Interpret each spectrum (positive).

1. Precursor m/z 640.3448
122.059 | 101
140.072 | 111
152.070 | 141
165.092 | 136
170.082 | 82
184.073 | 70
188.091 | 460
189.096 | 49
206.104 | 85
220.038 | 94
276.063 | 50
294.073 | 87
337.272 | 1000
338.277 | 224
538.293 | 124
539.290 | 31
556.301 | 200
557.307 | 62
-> Likely formula C29H54NO12P ([M+H]+, ion C29H55NO12P+). Observed at 5.6 min.
Possible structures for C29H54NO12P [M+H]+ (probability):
- CCCCCC=CCC=CCCCCCCCC(=O)OCC(O)COP(=O)(O)OCCNCC1(O)OCC(O)C(O)C1O, p=0.44
- CCCCCC=CCC=CCCCCCCCC(=O)OC(CO)COP(=O)(O)OCCNCC1(O)OCC(O)C(O)C1O, p=0.27
- Hexosyl LPE 18:2, CCCCCC=CCC=CCCCCCCCC(=O)OC(CO)COP(=O)(O)OCCNC1OC(CO)C(O)C(O)C1O, p=0.06
- none of these, p=0.23
Annotated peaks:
- 556.301 C28H47NO8P+ loss of CH8O4
- 337.272 C21H37O3+
- 206.104 C8H16NO5+
- 188.091 C8H14NO4+
- 170.082 C8H12NO3+
- 165.092 C10H13O2+
- 152.070 C8H10NO2+
- 122.059 C7H8NO+

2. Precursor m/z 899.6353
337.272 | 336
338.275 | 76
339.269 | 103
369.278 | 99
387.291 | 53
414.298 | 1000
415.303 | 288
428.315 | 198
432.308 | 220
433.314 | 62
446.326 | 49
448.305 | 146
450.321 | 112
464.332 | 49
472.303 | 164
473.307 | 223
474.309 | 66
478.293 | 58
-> Composition C52H87N2O10+; not identified further. Observed at 5.6 min.
Possible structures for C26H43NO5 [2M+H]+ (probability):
- glycodeoxycholic acid, CC(CCC(=O)NCC(=O)O)C1CCC2C3CCC4CC(O)CCC4(C)C3CC(O)C12C, p=0.30
- Glycoursodeoxycholic acid, CC(CCC(=O)NCC(=O)O)C1CCC2C3C(O)CC4CC(O)CCC4(C)C3CCC12C, p=0.05
- CC(CCC(=O)NCOC=O)C1CCC2C3C(O)CC4CC(O)CCC4(C)C3CCC12C, p=0.03
- none of these, p=0.62
Annotated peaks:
- 478.293 C30H40NO4+
- 450.321 C26H44NO5+
- 448.305 C26H42NO5+
- 446.326 C27H44NO4+
- 432.308 C26H42NO4+
- 428.315 C27H42NO3+
- 414.298 C26H40NO3+
- 387.291 C25H39O3+
- 339.269 C24H35O+

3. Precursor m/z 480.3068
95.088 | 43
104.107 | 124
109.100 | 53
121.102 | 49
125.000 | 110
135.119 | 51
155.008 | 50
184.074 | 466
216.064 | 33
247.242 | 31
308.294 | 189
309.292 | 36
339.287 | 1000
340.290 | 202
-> Composition C23H47NO7P+; not identified further. Observed at 6.0 min.
Annotated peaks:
- 339.287 C21H39O3+ loss of C2H8NO4P
- 308.294 C20H38NO+ loss of C3H9O6P
- 125.000 C2H6O4P+
- 121.102 C9H13+
- 109.100 C8H13+
- 104.107 C5H14NO+

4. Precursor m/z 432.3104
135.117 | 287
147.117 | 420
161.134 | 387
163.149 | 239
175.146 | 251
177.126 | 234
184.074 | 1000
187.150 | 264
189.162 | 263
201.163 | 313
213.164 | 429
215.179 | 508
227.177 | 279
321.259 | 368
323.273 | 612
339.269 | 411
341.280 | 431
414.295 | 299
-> Precursor ion composition C26H42NO4+; no structure assigned. Observed at 6.1 min.
Annotated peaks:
- 339.269 C24H35O+ loss of C2H7NO3
- 323.273 C24H35+ loss of C2H7NO4
- 321.259 C24H33+ loss of C2H9NO4
- 227.177 C17H23+
- 215.179 C16H23+
- 213.164 C16H21+
- 201.163 C15H21+
- 189.162 C14H21+
- 187.150 C14H19+
- 177.126 C12H17O+
- 163.149 C12H19+
- 161.134 C12H17+
- 147.117 C11H15+
- 135.117 C10H15+

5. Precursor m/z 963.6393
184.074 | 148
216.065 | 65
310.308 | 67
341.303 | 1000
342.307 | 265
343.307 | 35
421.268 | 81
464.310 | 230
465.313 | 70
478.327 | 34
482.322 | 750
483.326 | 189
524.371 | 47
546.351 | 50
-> Composition C46H97N2O14P2+; not identified further. Likely class: Glycerophospholipids. Observed at 6.4 min.
Annotated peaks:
- 341.303 C21H41O3+
- 310.308 C20H40NO+

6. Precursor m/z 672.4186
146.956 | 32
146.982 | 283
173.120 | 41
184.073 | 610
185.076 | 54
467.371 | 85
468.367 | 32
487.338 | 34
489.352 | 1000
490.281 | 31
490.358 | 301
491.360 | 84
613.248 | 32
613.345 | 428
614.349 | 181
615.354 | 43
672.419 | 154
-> Lipid PC 25:1;O (C33H64NO9P, [M+Na]+); chains and positions are not fixed. Observed at 6.8 min.
Annotated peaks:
- 672.419 precursor
- 613.345 C30H55NaO9P+ loss of C3H9N
- 146.982 C2H5NaO4P+

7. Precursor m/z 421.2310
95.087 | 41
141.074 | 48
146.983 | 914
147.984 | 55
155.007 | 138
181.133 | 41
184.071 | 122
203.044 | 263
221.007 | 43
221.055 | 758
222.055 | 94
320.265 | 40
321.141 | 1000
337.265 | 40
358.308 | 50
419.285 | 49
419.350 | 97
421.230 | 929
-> Likely formula C18H39O7P ([M+Na]+, ion C18H39NaO7P+). Likely class: Organic phosphoric acids and derivatives. Observed at 8.4 min.
Possible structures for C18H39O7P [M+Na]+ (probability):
- Tri(butoxyethyl)phosphate, CCCCOCCOP(=O)(OCCOCCCC)OCCOCCCC, p=0.17
- none of these, p=0.83
Annotated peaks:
- 421.230 precursor
- 321.141 C12H27NaO6P+ loss of C6H12O
- 203.044 C6H13NaO4P+
- 95.087 C7H11+

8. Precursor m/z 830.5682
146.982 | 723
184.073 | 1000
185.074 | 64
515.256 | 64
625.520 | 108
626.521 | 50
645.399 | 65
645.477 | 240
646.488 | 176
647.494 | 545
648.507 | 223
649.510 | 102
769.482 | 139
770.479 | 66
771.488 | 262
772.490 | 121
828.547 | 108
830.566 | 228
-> Composition C46H82NNaO8P+; not identified further. Likely class: Glycerophospholipids. Observed at 9.4 min.
Annotated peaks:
- 830.566 precursor
- 771.488 C43H73NaO8P+ loss of C3H9N
- 646.488 C37H70NNaO4P+ loss of C9H12O4
- 146.982 C2H5NaO4P+

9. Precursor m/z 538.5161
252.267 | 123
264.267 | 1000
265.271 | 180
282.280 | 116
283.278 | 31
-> Head-group and chain ions give ceramide: Cer 18:1;O2/16:0, C34H67NO3, [M+H]+. Double-bond positions are not determined. Observed at 9.4 min.
Annotated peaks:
- 282.280 C18H36NO+
- 264.267 C18H34N+
- 252.267 C17H34N+

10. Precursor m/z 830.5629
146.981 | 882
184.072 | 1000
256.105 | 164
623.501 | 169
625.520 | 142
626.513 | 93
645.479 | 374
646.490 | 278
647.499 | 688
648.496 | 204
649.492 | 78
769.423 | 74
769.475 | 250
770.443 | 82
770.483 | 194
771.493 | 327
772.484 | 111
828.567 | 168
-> Composition C46H82NNaO8P+; not identified further. Observed at 9.9 min.
Annotated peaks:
- 772.484 C42H72NNaO8P+ loss of C4H10
- 771.493 C43H73NaO8P+ loss of C3H9N
- 256.105 C10H20NNaO3P+
- 146.981 C2H5NaO4P+

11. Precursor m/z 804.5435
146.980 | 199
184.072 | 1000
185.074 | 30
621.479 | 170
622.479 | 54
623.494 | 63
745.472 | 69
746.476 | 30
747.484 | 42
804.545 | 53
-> Composition C44H80NNaO8P+; not identified further. Observed at 9.9 min.
Annotated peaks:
- 804.545 precursor
- 745.472 C41H71NaO8P+ loss of C3H9N
- 146.980 C2H5NaO4P+

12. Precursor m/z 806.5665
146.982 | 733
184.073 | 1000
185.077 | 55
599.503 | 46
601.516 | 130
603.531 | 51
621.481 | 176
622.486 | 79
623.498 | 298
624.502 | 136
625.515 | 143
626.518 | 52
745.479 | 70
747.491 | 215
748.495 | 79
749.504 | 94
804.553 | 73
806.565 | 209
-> Likely formula C46H80NO8P ([M+H]+, ion C46H81NO8P+). Likely class: Glycerophospholipids. Observed at 10.9 min.
Annotated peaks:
- 806.565 precursor
- 749.504 C43H74O8P+ loss of C3H7N
- 747.491 C43H72O8P+ loss of C3H9N
- 601.516 C39H69O4+
- 599.503 C39H67O4+

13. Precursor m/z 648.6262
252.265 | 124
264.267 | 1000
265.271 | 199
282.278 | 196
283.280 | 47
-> Lipid: Cer 18:1;O2/24:1 (C42H81NO3, [M+H]+). Observed at 11.4 min.
Annotated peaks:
- 282.278 C18H36NO+
- 264.267 C18H34N+

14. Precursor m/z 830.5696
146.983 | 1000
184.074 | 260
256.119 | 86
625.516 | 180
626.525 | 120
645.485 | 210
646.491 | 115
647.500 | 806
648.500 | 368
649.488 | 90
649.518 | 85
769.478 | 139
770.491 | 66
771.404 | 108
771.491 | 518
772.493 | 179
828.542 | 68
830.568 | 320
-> Lipid PC 38:5 (C46H82NO8P, [M+Na]+); chains and positions are not fixed. Observed at 11.5 min.
Annotated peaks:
- 830.568 precursor
- 771.491 C43H73NaO8P+ loss of C3H9N
- 256.119 C12H18NO5+

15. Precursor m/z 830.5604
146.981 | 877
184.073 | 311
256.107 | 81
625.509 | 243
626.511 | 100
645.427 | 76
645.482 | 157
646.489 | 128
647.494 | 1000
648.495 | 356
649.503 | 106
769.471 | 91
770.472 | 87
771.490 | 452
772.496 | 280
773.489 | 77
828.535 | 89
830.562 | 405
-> Lipid PC 38:5 (C46H82NO8P, [M+Na]+); chains and positions are not fixed. Observed at 12.0 min.
Annotated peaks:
- 830.562 precursor
- 771.490 C43H73NaO8P+ loss of C3H9N
- 256.107 C10H20NNaO3P+
- 146.981 C2H5NaO4P+

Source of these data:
Source given for the study: animalia
MS platform: maXis
Preparation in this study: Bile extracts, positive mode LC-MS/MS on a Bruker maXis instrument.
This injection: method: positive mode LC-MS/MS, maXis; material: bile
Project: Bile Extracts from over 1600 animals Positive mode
